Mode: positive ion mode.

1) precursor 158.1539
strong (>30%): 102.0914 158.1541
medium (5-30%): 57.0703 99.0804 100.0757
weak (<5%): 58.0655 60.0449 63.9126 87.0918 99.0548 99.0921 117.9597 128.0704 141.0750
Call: Likely formula C9H19NO ([M+H]+, ion C9H20NO+). Confidence 0.92. tR 6.1 min.
Assigned peaks: 158.1541 = precursor | 102.0914 = C5H12NO+ (C4H8 lost) | 100.0757 = C5H10NO+ (C4H10 lost) | 99.0804 = C6H11O+ (C3H9N lost) | 60.0449 = C2H6NO+ (C7H14 lost) | 58.0655 = C3H8N+ | 57.0703 = C4H9+
Candidates for C9H19NO [M+H]+, with the chance of each: N,N-dibutylformamide, CCCCN(C=O)CCCC 8% | N-heptylacetamide, CCCCCCCNC(C)=O 5% | 3-methyl-N-propylpentanamide, CCCNC(=O)CC(C)CC 5% | none of these 82%

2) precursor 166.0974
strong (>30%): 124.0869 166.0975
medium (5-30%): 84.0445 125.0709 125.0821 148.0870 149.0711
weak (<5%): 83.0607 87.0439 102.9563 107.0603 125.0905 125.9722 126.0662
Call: Ion formula C8H12N3O+; adduct and structure open. Confidence 1.00. tR 6.2 min.
Assigned peaks: 166.0975 = precursor | 149.0711 = C8H9N2O+ (NH3 lost) | 148.0870 = C8H10N3+ (H2O lost) | 126.0662 = C5H8N3O+ (C3H4 lost) | 125.0709 = C6H9N2O+ (C2H3N lost) | 124.0869 = C6H10N3+ (C2H2O lost) | 84.0445 = C4H6NO+ (C4H6N2 lost)

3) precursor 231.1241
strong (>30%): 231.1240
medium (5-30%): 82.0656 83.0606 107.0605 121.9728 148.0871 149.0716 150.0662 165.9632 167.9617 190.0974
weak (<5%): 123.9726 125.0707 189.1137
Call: Ion formula C12H15N4O+; adduct and structure open. Confidence 0.97. tR 6.4 min.
Assigned peaks: 231.1240 = precursor | 190.0974 = C10H12N3O+ (C2H3N lost) | 189.1137 = C10H13N4+ (C2H2O lost) | 150.0662 = C7H8N3O+ (C5H7N lost) | 149.0716 = C8H9N2O+ (C4H6N2 lost) | 148.0871 = C8H10N3+ (C4H5NO lost) | 125.0707 = C6H9N2O+ | 107.0605 = C6H7N2+ | 83.0606 = C4H7N2+ | 82.0656 = C5H8N+

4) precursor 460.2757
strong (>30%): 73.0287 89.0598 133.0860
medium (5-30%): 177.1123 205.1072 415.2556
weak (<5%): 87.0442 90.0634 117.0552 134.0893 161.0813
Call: Likely formula C19H38O11 ([M+NH4]+, ion C19H42NO11+). Class: Carboxylic acids and derivatives. Confidence 0.96. tR 6.4 min.
Assigned peaks: 415.2556 = C18H39O10+ (CH3NO lost) | 205.1072 = C9H17O5+ | 177.1123 = C8H17O4+ | 117.0552 = C5H9O3+ | 89.0598 = C4H9O2+ | 87.0442 = C4H7O2+ | 73.0287 = C3H5O2+
Candidates for C19H38O11 [M+NH4]+, with the chance of each: O=COCCOCCOCCOCCOCCOCCOCCOCCOCCO (in silico) 21% | none of these 79%

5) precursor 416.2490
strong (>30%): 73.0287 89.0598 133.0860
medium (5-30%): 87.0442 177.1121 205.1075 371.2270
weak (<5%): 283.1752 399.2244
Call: Likely formula C17H34O10 ([M+NH4]+, ion C17H38NO10+). Confidence 0.90. tR 6.4 min.
Assigned peaks: 399.2244 = C17H35O10+ (NH3 lost) | 371.2270 = C16H35O9+ (CH3NO lost) | 205.1075 = C9H17O5+ | 177.1121 = C8H17O4+ | 89.0598 = C4H9O2+ | 87.0442 = C4H7O2+ | 73.0287 = C3H5O2+
Candidates for C17H34O10 [M+NH4]+, with the chance of each: O=COCCOCCOCCOCCOCCOCCOCCOCCO (in silico) 21% | none of these 79%

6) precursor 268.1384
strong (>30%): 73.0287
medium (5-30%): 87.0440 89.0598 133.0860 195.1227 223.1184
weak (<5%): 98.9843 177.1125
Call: Likely formula C10H18O7 ([M+NH4]+, ion C10H22NO7+). Confidence 0.97. tR 6.5 min.
Assigned peaks: 223.1184 = C9H19O6+ (CH3NO lost) | 195.1227 = C8H19O5+ (C2H3NO2 lost) | 89.0598 = C4H9O2+ | 87.0440 = C4H7O2+ | 73.0287 = C3H5O2+
Candidates for C10H18O7 [M+NH4]+, with the chance of each: 2-[2-[2-(2-formyloxyethoxy)ethoxy]ethoxy]ethyl formate, O=COCCOCCOCCOCCOC=O 44% | O=CC(=O)OCCOCCOCCOCCO (in silico) 6% | none of these 50%

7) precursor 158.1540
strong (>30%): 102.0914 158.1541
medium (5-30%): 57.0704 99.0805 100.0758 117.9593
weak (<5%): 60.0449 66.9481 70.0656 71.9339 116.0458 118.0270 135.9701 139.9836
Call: Likely formula C9H19NO ([M+H]+, ion C9H20NO+). Confidence 0.93. tR 6.5 min.
Assigned peaks: 158.1541 = precursor | 102.0914 = C5H12NO+ (C4H8 lost) | 100.0758 = C5H10NO+ (C4H10 lost) | 99.0805 = C6H11O+ (C3H9N lost) | 70.0656 = C4H8N+ (C5H12O lost) | 60.0449 = C2H6NO+ (C7H14 lost) | 57.0704 = C4H9+
Candidates for C9H19NO [M+H]+, with the chance of each: N,N-dibutylformamide, CCCCN(C=O)CCCC 8% | N-heptylacetamide, CCCCCCCNC(C)=O 5% | 3-methyl-N-propylpentanamide, CCCNC(=O)CC(C)CC 5% | none of these 82%

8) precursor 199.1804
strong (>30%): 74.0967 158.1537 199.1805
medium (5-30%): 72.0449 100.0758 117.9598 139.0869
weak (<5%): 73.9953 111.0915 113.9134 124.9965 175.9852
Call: Ion formula C11H23N2O+; adduct and structure open. Confidence 0.98. tR 6.6 min.
Assigned peaks: 199.1805 = precursor | 158.1537 = C9H20NO+ (C2H3N lost) | 100.0758 = C5H10NO+ (C6H13N lost) | 74.0967 = C4H12N+ | 72.0449 = C3H6NO+

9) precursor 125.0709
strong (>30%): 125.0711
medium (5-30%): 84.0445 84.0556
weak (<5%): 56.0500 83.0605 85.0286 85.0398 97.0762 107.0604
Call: Ion formula C6H9N2O+; adduct and structure open. Confidence 1.00. tR 6.7 min.
Assigned peaks: 125.0711 = precursor | 107.0604 = C6H7N2+ (H2O lost) | 85.0398 = C3H5N2O+ (C3H4 lost) | 84.0445 = C4H6NO+ (C2H3N lost) | 83.0605 = C4H7N2+ (C2H2O lost)

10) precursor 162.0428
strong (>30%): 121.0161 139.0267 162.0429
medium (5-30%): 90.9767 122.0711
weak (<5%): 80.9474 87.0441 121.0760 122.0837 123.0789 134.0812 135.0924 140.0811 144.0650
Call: No confident match or formula. tR 6.8 min.

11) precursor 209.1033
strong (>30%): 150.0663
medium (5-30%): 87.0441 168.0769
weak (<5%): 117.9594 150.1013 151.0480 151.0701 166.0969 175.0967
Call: Ion formula probably C9H13N4O2+. Confidence 0.63. tR 6.9 min.
Assigned peaks: 168.0769 = C7H10N3O2+ (C2H3N lost) | 150.0663 = C7H8N3O+ (C2H5NO lost) | 87.0441 = C4H7O2+

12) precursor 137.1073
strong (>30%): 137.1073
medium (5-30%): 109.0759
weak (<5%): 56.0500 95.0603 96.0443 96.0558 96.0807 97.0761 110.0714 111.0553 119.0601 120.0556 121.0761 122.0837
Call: Ion formula C8H13N2+; adduct and structure open. Confidence 1.00. tR 6.9 min.
Assigned peaks: 137.1073 = precursor | 122.0837 = C7H10N2+• | 121.0761 = C7H9N2+ (CH4 lost) | 109.0759 = C6H9N2+ (C2H4 lost) | 97.0761 = C5H9N2+ (C3H4 lost) | 96.0807 = C6H10N+ (C2H3N lost) | 95.0603 = C5H7N2+ (C3H6 lost) | 56.0500 = C3H6N+ (C5H7N lost)

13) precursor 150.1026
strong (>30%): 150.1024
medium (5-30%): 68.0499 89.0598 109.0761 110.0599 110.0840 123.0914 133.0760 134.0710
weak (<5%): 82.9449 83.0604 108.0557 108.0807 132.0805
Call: Ion formula C8H12N3+; adduct and structure open. Confidence 1.00. tR 7.0 min.
Assigned peaks: 150.1024 = precursor | 134.0710 = C7H8N3+ (CH4 lost) | 123.0914 = C7H11N2+ (HCN lost) | 109.0761 = C6H9N2+ (C2H3N lost) | 108.0807 = C7H10N+ (CH2N2 lost) | 108.0557 = C5H6N3+ (C3H6 lost) | 83.0604 = C4H7N2+ (C4H5N lost) | 68.0499 = C4H6N+ (C4H6N2 lost)

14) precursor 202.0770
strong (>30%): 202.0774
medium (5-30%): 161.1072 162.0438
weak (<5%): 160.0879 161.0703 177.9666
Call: Unknown. tR 7.0 min.

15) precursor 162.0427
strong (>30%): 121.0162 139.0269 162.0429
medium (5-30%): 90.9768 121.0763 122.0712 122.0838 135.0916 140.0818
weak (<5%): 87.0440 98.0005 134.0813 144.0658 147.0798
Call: Unassigned. tR 7.0 min.

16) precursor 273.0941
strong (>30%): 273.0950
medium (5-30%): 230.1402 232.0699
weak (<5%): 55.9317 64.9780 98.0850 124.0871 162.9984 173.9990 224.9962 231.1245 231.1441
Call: No confident match or formula. tR 7.3 min.

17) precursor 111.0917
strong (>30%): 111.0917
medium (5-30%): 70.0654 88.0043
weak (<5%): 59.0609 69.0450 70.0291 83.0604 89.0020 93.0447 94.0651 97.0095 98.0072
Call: Ion formula C6H11N2+; adduct and structure open. Confidence 1.00. tR 7.3 min.
Assigned peaks: 111.0917 = precursor | 94.0651 = C6H8N+ (NH3 lost) | 83.0604 = C4H7N2+ (C2H4 lost) | 70.0654 = C4H8N+ (C2H3N lost) | 69.0450 = C3H5N2+ (C3H6 lost) | 59.0609 = C2H7N2+ (C4H4 lost)

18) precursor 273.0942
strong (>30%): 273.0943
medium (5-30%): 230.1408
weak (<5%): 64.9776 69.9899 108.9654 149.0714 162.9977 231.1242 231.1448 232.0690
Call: No confident match or formula. tR 7.5 min.

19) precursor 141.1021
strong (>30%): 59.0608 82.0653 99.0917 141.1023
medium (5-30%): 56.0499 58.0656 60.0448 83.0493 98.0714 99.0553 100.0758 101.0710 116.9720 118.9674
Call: Ion formula C7H13N2O+; adduct and structure open. Confidence 1.00. tR 7.5 min.
Assigned peaks: 141.1023 = precursor | 101.0710 = C4H9N2O+ (C3H4 lost) | 100.0758 = C5H10NO+ (C2H3N lost) | 99.0917 = C5H11N2+ (C2H2O lost) | 99.0553 = C4H7N2O+ (C3H6 lost) | 83.0493 = C5H7O+ (C2H6N2 lost) | 82.0653 = C5H8N+ (C2H5NO lost) | 60.0448 = C2H6NO+ (C5H7N lost) | 59.0608 = C2H7N2+ (C5H6O lost) | 58.0656 = C3H8N+ (C4H5NO lost) | 56.0499 = C3H6N+ (C4H7NO lost)

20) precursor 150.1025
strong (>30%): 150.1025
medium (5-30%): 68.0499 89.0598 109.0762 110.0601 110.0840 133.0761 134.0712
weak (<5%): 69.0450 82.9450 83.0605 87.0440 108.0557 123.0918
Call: Ion formula C8H12N3+; adduct and structure open. Confidence 1.00. tR 7.5 min.
Assigned peaks: 150.1025 = precursor | 134.0712 = C7H8N3+ (CH4 lost) | 123.0918 = C7H11N2+ (HCN lost) | 109.0762 = C6H9N2+ (C2H3N lost) | 108.0557 = C5H6N3+ (C3H6 lost) | 83.0605 = C4H7N2+ (C4H5N lost) | 69.0450 = C3H5N2+ (C5H7N lost) | 68.0499 = C4H6N+ (C4H6N2 lost)

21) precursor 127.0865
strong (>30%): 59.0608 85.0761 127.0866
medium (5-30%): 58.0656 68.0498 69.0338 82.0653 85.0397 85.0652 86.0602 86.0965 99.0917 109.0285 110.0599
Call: Likely formula C6H10N2O ([M+H]+, ion C6H11N2O+). Confidence 0.91. tR 7.5 min.
Assigned peaks: 127.0866 = precursor | 110.0599 = C6H8NO+ (NH3 lost) | 99.0917 = C5H11N2+ (CO lost) | 86.0602 = C4H8NO+ (C2H3N lost) | 85.0761 = C4H9N2+ (C2H2O lost) | 85.0652 = C5H9O+ (CH2N2 lost) | 85.0397 = C3H5N2O+ (C3H6 lost) | 82.0653 = C5H8N+ (CH3NO lost) | 69.0338 = C4H5O+ (C2H6N2 lost) | 68.0498 = C4H6N+ (C2H5NO lost) | 59.0608 = C2H7N2+ (C4H4O lost) | 58.0656 = C3H8N+ (C3H3NO lost)
Candidates for C6H10N2O [M+H]+, with the chance of each: 2,4-dimethyl-4,5-dihydro-1H-pyrimidin-6-one, CC1=NC(C)CC(=O)N1 45% | 2-methyl-1,4,5,6-tetrahydro-1,3-diazepin-7-one, CC1=NCCCC(=O)N1 6% | none of these 49%

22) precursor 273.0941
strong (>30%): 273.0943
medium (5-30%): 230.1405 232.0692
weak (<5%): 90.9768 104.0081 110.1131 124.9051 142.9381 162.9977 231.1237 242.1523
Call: Unassigned. tR 7.6 min.

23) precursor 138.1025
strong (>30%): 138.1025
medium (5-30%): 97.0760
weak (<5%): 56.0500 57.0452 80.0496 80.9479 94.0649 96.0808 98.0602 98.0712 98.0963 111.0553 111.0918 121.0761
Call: Ion formula C7H12N3+; adduct and structure open. Confidence 1.00. tR 7.7 min.
Assigned peaks: 138.1025 = precursor | 121.0761 = C7H9N2+ (NH3 lost) | 111.0918 = C6H11N2+ (HCN lost) | 98.0963 = C6H12N+ (CN2 lost) | 98.0712 = C4H8N3+ (C3H4 lost) | 97.0760 = C5H9N2+ (C2H3N lost) | 96.0808 = C6H10N+ (CH2N2 lost) | 94.0649 = C6H8N+ (CH4N2 lost) | 80.0496 = C5H6N+ (C2H6N2 lost) | 57.0452 = C2H5N2+ (C5H7N lost) | 56.0500 = C3H6N+ (C4H6N2 lost)

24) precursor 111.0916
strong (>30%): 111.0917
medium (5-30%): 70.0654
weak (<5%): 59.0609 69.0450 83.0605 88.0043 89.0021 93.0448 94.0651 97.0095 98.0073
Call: Ion formula C6H11N2+; adduct and structure open. Confidence 1.00. tR 7.8 min.
Assigned peaks: 111.0917 = precursor | 83.0605 = C4H7N2+ (C2H4 lost) | 70.0654 = C4H8N+ (C2H3N lost) | 69.0450 = C3H5N2+ (C3H6 lost) | 59.0609 = C2H7N2+ (C4H4 lost)

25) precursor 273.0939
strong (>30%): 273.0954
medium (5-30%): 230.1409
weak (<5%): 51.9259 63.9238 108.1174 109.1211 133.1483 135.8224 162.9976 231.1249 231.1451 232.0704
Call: Unknown. tR 7.8 min.

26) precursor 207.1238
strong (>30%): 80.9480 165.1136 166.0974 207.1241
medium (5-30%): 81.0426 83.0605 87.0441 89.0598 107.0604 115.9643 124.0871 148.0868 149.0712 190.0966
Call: Ion formula C10H15N4O+; adduct and structure open. Confidence 1.00. tR 7.9 min.
Assigned peaks: 207.1241 = precursor | 190.0966 = C10H12N3O+ (NH3 lost) | 166.0974 = C8H12N3O+ (C2H3N lost) | 165.1136 = C8H13N4+ (C2H2O lost) | 149.0712 = C8H9N2O+ (C2H6N2 lost) | 148.0868 = C8H10N3+ (C2H5NO lost) | 124.0871 = C6H10N3+ (C4H5NO lost) | 107.0604 = C6H7N2+ | 83.0605 = C4H7N2+

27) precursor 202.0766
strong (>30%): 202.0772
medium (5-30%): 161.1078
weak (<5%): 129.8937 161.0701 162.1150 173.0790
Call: Not annotated. tR 8.0 min.

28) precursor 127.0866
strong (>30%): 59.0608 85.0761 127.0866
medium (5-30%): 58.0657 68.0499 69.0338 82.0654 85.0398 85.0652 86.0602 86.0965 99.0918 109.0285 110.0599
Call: Likely formula C6H10N2O ([M+H]+, ion C6H11N2O+). Confidence 0.91. tR 8.1 min.
Assigned peaks: 127.0866 = precursor | 110.0599 = C6H8NO+ (NH3 lost) | 99.0918 = C5H11N2+ (CO lost) | 86.0602 = C4H8NO+ (C2H3N lost) | 85.0761 = C4H9N2+ (C2H2O lost) | 85.0652 = C5H9O+ (CH2N2 lost) | 85.0398 = C3H5N2O+ (C3H6 lost) | 82.0654 = C5H8N+ (CH3NO lost) | 69.0338 = C4H5O+ (C2H6N2 lost) | 68.0499 = C4H6N+ (C2H5NO lost) | 59.0608 = C2H7N2+ (C4H4O lost) | 58.0657 = C3H8N+ (C3H3NO lost)
Candidates for C6H10N2O [M+H]+, with the chance of each: 2,4-dimethyl-4,5-dihydro-1H-pyrimidin-6-one, CC1=NC(C)CC(=O)N1 45% | 2-methyl-1,4,5,6-tetrahydro-1,3-diazepin-7-one, CC1=NCCCC(=O)N1 6% | none of these 49%

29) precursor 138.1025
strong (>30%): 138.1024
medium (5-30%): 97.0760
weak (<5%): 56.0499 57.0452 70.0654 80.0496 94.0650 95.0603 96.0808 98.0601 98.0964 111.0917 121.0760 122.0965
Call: Ion formula C7H12N3+; adduct and structure open. Confidence 1.00. tR 8.2 min.
Assigned peaks: 138.1024 = precursor | 121.0760 = C7H9N2+ (NH3 lost) | 111.0917 = C6H11N2+ (HCN lost) | 98.0964 = C6H12N+ (CN2 lost) | 97.0760 = C5H9N2+ (C2H3N lost) | 96.0808 = C6H10N+ (CH2N2 lost) | 95.0603 = C5H7N2+ (C2H5N lost) | 94.0650 = C6H8N+ (CH4N2 lost) | 80.0496 = C5H6N+ (C2H6N2 lost) | 70.0654 = C4H8N+ (C3H4N2 lost) | 57.0452 = C2H5N2+ (C5H7N lost) | 56.0499 = C3H6N+ (C4H6N2 lost)

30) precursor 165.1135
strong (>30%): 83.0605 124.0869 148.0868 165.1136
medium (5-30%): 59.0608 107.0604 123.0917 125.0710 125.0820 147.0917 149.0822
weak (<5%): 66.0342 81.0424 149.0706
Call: Ion formula C8H13N4+; adduct and structure open. Confidence 1.00. tR 8.2 min.
Assigned peaks: 165.1136 = precursor | 149.0822 = C7H9N4+ (CH4 lost) | 148.0868 = C8H10N3+ (NH3 lost) | 125.0820 = C5H9N4+ (C3H4 lost) | 124.0869 = C6H10N3+ (C2H3N lost) | 123.0917 = C7H11N2+ (CH2N2 lost) | 107.0604 = C6H7N2+ (C2H6N2 lost) | 83.0605 = C4H7N2+ (C4H6N2 lost) | 66.0342 = C4H4N+ (C4H9N3 lost) | 59.0608 = C2H7N2+

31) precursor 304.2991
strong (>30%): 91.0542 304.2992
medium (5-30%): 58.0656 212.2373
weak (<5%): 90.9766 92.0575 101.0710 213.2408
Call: Benzododecinium, CCCCCCCCCCCC[N+](C)(C)Cc1ccccc1 or a close isomer (C21H38N, [M]+). Class: Benzene and substituted derivatives. Confidence 0.96. tR 8.2 min.
Assigned peaks: 304.2992 = precursor | 212.2373 = C14H30N+ (C7H8 lost) | 91.0542 = C7H7+ | 58.0656 = C3H8N+
Candidates for C21H38N [M]+, with the chance of each: Benzododecinium, CCCCCCCCCCCC[N+](C)(C)Cc1ccccc1 48% | none of these 52%

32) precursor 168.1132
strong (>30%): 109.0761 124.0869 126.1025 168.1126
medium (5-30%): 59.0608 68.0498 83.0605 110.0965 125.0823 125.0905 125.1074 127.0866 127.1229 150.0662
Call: Likely formula C8H13N3O ([M+H]+, ion C8H14N3O+). Confidence 0.83. tR 8.2 min.
Assigned peaks: 168.1126 = precursor | 127.0866 = C6H11N2O+ (C2H3N lost) | 126.1025 = C6H12N3+ (C2H2O lost) | 125.1074 = C7H13N2+ (HNCO lost) | 124.0869 = C6H10N3+ (C2H4O lost) | 110.0965 = C7H12N+ (CH2N2O lost) | 109.0761 = C6H9N2+ (C2H5NO lost) | 83.0605 = C4H7N2+ (C4H7NO lost) | 68.0498 = C4H6N+ | 59.0608 = C2H7N2+

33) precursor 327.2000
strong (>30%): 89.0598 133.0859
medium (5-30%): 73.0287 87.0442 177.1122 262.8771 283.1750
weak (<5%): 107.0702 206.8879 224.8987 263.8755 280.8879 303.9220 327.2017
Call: heptaethylene glycol, OCCOCCOCCOCCOCCOCCOCCO or a close isomer (C14H30O8, [M+H]+). Class: Organooxygen compounds. Confidence 0.95. tR 8.5 min.
Assigned peaks: 327.2017 = precursor | 283.1750 = C12H27O7+ (C2H4O lost) | 177.1122 = C8H17O4+ | 89.0598 = C4H9O2+ | 87.0442 = C4H7O2+ | 73.0287 = C3H5O2+
Candidates for C14H30O8 [M+H]+, with the chance of each: heptaethylene glycol, OCCOCCOCCOCCOCCOCCOCCO 49% | none of these 51%

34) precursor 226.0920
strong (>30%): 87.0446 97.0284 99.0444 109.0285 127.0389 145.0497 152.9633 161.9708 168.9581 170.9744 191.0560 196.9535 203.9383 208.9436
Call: Likely formula C7H12O7 ([M+NH4]+, ion C7H16NO7+). Confidence 0.98. tR 8.7 min.
Assigned peaks: 191.0560 = C7H11O6+ (H2O + NH3 lost) | 145.0497 = C6H9O4+ (CH7NO3 lost) | 127.0389 = C6H7O3+ (CH9NO4 lost) | 109.0285 = C6H5O2+ | 99.0444 = C5H7O2+ | 97.0284 = C5H5O2+ | 87.0446 = C4H7O2+
Candidates for C7H12O7 [M+NH4]+, with the chance of each: [(2R,3R,4S,5R)-2,3,4,5-tetrahydroxy-6-oxohexyl] formate, O=COCC(O)C(O)C(O)C(O)C=O 16% | (2,3,4,5,6-pentahydroxycyclohexyl) formate, O=COC1C(O)C(O)C(O)C(O)C1O 10% | none of these 74%

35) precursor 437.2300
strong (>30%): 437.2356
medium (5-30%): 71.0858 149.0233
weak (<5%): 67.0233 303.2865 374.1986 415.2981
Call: Unassigned. tR 8.8 min.

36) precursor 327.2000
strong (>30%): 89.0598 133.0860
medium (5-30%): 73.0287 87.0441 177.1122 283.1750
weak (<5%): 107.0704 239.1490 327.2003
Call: heptaethylene glycol, OCCOCCOCCOCCOCCOCCOCCO or a close isomer (C14H30O8, [M+H]+). Class: Organooxygen compounds. Confidence 0.96. tR 9.4 min.
Assigned peaks: 327.2003 = precursor | 283.1750 = C12H27O7+ (C2H4O lost) | 177.1122 = C8H17O4+ | 89.0598 = C4H9O2+ | 87.0441 = C4H7O2+ | 73.0287 = C3H5O2+
Candidates for C14H30O8 [M+H]+, with the chance of each: heptaethylene glycol, OCCOCCOCCOCCOCCOCCOCCO 50% | none of these 50%

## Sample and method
Acquired on: Q Exactive
Run type: blank
Method: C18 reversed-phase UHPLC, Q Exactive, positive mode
Title: EMP 500 Metabolomics
